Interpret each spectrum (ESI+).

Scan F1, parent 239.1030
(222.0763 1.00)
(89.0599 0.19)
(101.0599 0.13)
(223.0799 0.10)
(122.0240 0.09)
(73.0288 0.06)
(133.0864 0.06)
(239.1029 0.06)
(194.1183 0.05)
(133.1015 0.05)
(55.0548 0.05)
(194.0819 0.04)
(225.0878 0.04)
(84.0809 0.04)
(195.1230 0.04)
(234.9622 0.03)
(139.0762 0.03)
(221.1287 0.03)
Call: Composition C11H15N2O4+; not identified further. RT = 2.3 min.
Peaks:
m/z 55.0548 C4H7+
m/z 73.0288 C3H5O2+
m/z 89.0599 C4H9O2+
m/z 101.0599 C5H9O2+
m/z 122.0240 C6H4NO2+
m/z 133.1015 C10H13+
m/z 194.0819 C10H12NO3+ loss of CH3NO
m/z 222.0763 C11H12NO4+ loss of NH3
m/z 239.1029 C11H15N2O4+ precursor

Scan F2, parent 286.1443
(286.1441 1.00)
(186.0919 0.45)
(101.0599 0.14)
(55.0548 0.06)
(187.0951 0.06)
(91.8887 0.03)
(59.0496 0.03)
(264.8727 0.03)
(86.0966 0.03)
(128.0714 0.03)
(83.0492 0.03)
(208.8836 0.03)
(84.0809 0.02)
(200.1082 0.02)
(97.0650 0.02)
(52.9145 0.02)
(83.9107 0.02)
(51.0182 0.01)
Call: Composition C17H20NO3+; not identified further. RT = 2.2 min.
Peaks:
m/z 55.0548 C4H7+
m/z 59.0496 C3H7O+
m/z 83.0492 C5H7O+
m/z 84.0809 C5H10N+
m/z 86.0966 C5H12N+
m/z 101.0599 C5H9O2+
m/z 128.0714 C6H10NO2+
m/z 186.0919 C12H12NO+
m/z 200.1082 C13H14NO+ loss of C4H6O2
m/z 286.1441 C17H20NO3+ precursor

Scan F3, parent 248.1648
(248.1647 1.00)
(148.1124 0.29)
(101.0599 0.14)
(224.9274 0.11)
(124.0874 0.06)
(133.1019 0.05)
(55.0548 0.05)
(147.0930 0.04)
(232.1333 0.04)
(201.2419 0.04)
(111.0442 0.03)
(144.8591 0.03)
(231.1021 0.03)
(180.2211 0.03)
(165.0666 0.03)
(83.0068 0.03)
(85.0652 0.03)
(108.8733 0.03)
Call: Composition C15H22NO2+; not identified further. RT = 2.3 min.
Peaks:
m/z 55.0548 C4H7+
m/z 85.0652 C5H9O+
m/z 101.0599 C5H9O2+
m/z 111.0442 C6H7O2+
m/z 133.1019 C10H13+
m/z 148.1124 C10H14N+
m/z 232.1333 C14H18NO2+ loss of CH4
m/z 248.1647 C15H22NO2+ precursor

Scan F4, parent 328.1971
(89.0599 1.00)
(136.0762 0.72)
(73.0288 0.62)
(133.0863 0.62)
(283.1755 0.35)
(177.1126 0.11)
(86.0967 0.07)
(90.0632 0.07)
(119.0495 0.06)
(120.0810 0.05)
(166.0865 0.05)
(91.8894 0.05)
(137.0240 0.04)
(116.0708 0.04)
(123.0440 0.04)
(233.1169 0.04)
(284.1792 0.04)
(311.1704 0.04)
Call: Composition C13H30NO8+; not identified further. Likely class: Carboxylic acids and derivatives. RT = 2.4 min.
Peaks:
m/z 73.0288 C3H5O2+
m/z 89.0599 C4H9O2+
m/z 119.0495 C8H7O+
m/z 123.0440 C7H7O2+
m/z 133.0863 C6H13O3+
m/z 137.0240 C7H5O3+
m/z 166.0865 C9H12NO2+
m/z 177.1126 C8H17O4+
m/z 283.1755 C12H27O7+ loss of CH3NO

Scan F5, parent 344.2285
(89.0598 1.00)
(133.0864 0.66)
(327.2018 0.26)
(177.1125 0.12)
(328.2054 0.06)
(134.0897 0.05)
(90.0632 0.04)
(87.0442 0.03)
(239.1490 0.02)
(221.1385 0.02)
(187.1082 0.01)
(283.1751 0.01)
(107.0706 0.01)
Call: C14H30O8, seen as [M+NH4]+; assigned to heptaethylene glycol, OCCOCCOCCOCCOCCOCCOCCO. Likely class: Organooxygen compounds. RT = 2.2 min.
Peaks:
m/z 89.0598 C4H9O2+ (*CCOCCO)
m/z 133.0864 C6H13O3+ (*CCOCCOCCO)
m/z 177.1125 C8H17O4+ (*CCOCCOCCOCCO)
m/z 327.2018 C14H31O8+ loss of NH3
Chance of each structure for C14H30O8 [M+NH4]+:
heptaethylene glycol, OCCOCCOCCOCCOCCOCCOCCO, p=0.96
something else, p=0.04

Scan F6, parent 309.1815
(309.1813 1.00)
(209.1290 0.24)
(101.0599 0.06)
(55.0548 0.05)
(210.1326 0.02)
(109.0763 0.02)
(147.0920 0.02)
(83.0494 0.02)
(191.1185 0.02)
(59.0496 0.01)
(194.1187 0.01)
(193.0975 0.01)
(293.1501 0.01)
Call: Best ion formula, uncertain: C16H25N2O4+. RT = 2.3 min.
Peaks:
m/z 55.0548 C4H7+
m/z 59.0496 C3H7O+
m/z 83.0494 C5H7O+
m/z 101.0599 C5H9O2+
m/z 109.0763 C6H9N2+
m/z 147.0920 C9H11N2+
m/z 191.1185 C11H15N2O+
m/z 209.1290 C11H17N2O2+
m/z 309.1813 C16H25N2O4+ precursor

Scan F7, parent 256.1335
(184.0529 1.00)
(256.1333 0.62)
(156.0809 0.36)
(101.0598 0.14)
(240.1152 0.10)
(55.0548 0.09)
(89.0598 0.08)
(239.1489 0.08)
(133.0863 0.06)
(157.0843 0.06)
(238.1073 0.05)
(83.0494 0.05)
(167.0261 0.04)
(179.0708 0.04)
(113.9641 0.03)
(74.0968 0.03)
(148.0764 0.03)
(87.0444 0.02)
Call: Likely formula C16H17NO2 ([M+H]+, ion C16H18NO2+). RT = 2.4 min.
Peaks:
m/z 55.0548 C4H7+
m/z 83.0494 C5H7O+
m/z 101.0598 C5H9O2+
m/z 156.0809 C11H10N+
m/z 184.0529 C12H8O2+•
m/z 256.1333 C16H18NO2+ precursor
Chance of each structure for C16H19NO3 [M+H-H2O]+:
O-Desmethyl Galanthamine, CN1CCC23C=CC(O)CC2Oc2c(O)ccc(c23)C1, p=0.13
something else, p=0.87

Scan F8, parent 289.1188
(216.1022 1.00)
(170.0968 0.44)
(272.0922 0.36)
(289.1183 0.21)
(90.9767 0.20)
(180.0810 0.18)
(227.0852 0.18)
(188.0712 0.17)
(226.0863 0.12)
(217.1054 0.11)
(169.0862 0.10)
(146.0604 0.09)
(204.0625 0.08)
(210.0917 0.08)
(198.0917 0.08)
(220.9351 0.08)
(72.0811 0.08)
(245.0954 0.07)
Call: Composition C15H17N2O4+; not identified further. Likely class: Harmala alkaloids. RT = 2.3 min.
Peaks:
m/z 72.0811 C4H10N+
m/z 146.0604 C9H8NO+
m/z 169.0862 C9H13O3+
m/z 170.0968 C12H12N+
m/z 180.0810 C13H10N+
m/z 188.0712 C11H10NO2+
m/z 198.0917 C13H12NO+ loss of C2H5NO3
m/z 210.0917 C14H12NO+ loss of CH5NO3
m/z 216.1022 C13H14NO2+ loss of C2H3NO2
m/z 226.0863 C14H12NO2+ loss of CH5NO2
m/z 272.0922 C15H14NO4+ loss of NH3
m/z 289.1183 C15H17N2O4+ precursor

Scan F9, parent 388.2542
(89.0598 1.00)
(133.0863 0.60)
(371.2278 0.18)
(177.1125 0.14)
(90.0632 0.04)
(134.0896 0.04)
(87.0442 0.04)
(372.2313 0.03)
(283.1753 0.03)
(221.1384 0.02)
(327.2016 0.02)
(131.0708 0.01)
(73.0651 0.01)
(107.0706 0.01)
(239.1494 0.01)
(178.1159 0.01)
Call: C16H34O9, seen as [M+NH4]+; assigned to Octaethylene glycol, OCCOCCOCCOCCOCCOCCOCCOCCO. Likely class: Organooxygen compounds. RT = 2.4 min.
Peaks:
m/z 89.0598 C4H9O2+ (*CCOCCO)
m/z 133.0863 C6H13O3+ (*CCOCCOCCO)
m/z 177.1125 C8H17O4+ (*CCOCCOCCOCCO)
m/z 371.2278 C16H35O9+ loss of NH3
Chance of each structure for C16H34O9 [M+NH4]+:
Octaethylene glycol, OCCOCCOCCOCCOCCOCCOCCOCCO, p=0.90
something else, p=0.10

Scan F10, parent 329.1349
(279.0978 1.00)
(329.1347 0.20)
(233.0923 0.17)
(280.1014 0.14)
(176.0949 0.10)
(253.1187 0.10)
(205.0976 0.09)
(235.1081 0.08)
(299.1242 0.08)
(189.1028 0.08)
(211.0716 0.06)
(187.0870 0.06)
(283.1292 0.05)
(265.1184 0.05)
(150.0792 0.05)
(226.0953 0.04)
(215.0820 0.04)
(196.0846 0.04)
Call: Likely formula C14H20N2O7 ([M+H]+, ion C14H21N2O7+). Likely class: Carboxylic acids and derivatives. RT = 2.2 min.
Peaks:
m/z 187.0870 C11H11N2O+
m/z 189.1028 C11H13N2O+
m/z 205.0976 C11H13N2O2+
m/z 211.0716 C9H11N2O4+
m/z 215.0820 C12H11N2O2+
m/z 233.0923 C12H13N2O3+ loss of C2H8O4
m/z 235.1081 C12H15N2O3+ loss of C2H6O4
m/z 253.1187 C12H17N2O4+ loss of C2H4O3
m/z 265.1184 C13H17N2O4+ loss of CH2O2 + H2O
m/z 279.0978 C13H15N2O5+ loss of CH6O2
m/z 283.1292 C13H19N2O5+ loss of CH2O2
m/z 299.1242 C13H19N2O6+ loss of CH2O
m/z 329.1347 C14H21N2O7+ precursor
Chance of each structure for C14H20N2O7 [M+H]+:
CC=C(NC1=C(OC)C(=NCC(=O)O)CC(O)(CO)C1)C(=O)O, p=0.21
COC1=C(NC(C(=O)O)C(C)O)C=C(CO)CC1=NCC(=O)O (in silico), p=0.07
something else, p=0.72

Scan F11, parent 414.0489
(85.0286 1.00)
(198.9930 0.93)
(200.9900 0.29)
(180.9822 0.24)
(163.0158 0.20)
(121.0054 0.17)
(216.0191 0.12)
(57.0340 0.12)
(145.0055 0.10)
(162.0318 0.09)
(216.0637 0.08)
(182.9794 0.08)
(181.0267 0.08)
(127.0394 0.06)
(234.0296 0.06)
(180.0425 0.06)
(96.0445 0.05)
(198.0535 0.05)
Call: Formula C12H19Cl3O8, ion [M+NH4]+. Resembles Sucralose (OCC1OC(OC2(CCl)OC(CCl)C(O)C2O)C(O)C(O)C1Cl) but not peak for peak; possibly an isomer. Compound class: Organic oxygen compounds > Organooxygen compounds. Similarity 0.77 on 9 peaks. RT = 2.4 min.
Peaks:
m/z 85.0286 C4H5O2+
m/z 121.0054 C4H6ClO2+
m/z 127.0394 C6H7O3+
m/z 145.0055 C6H6ClO2+
m/z 162.0318 C6H9ClNO2+
m/z 163.0158 C6H8ClO3+
m/z 180.0425 C6H11ClNO3+
m/z 180.9822 C6H7Cl2O2+
m/z 198.9930 C6H9Cl2O3+

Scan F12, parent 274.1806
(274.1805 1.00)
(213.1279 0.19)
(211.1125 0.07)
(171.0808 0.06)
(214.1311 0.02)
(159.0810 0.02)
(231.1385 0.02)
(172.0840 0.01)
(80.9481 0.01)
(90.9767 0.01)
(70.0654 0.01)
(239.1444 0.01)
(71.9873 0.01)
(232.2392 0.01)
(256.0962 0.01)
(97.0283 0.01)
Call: Composition C17H24NO2+; not identified further. RT = 2.2 min.
Peaks:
m/z 70.0654 C4H8N+
m/z 97.0283 C5H5O2+
m/z 159.0810 C11H11O+
m/z 171.0808 C12H11O+
m/z 211.1125 C15H15O+ loss of C2H9NO
m/z 213.1279 C15H17O+ loss of C2H7NO
m/z 231.1385 C15H19O2+ loss of C2H5N
m/z 239.1444 C17H19O+ loss of H2O + NH3
m/z 274.1805 C17H24NO2+ precursor

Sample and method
Sample origin: Homo sapiens
Acquired on: Q Exactive
Preparation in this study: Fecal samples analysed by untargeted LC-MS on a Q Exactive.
Clinical group: inflammatory bowel disease
Material: feces
Title: IBD Stool Samples Metabolomics
Tags: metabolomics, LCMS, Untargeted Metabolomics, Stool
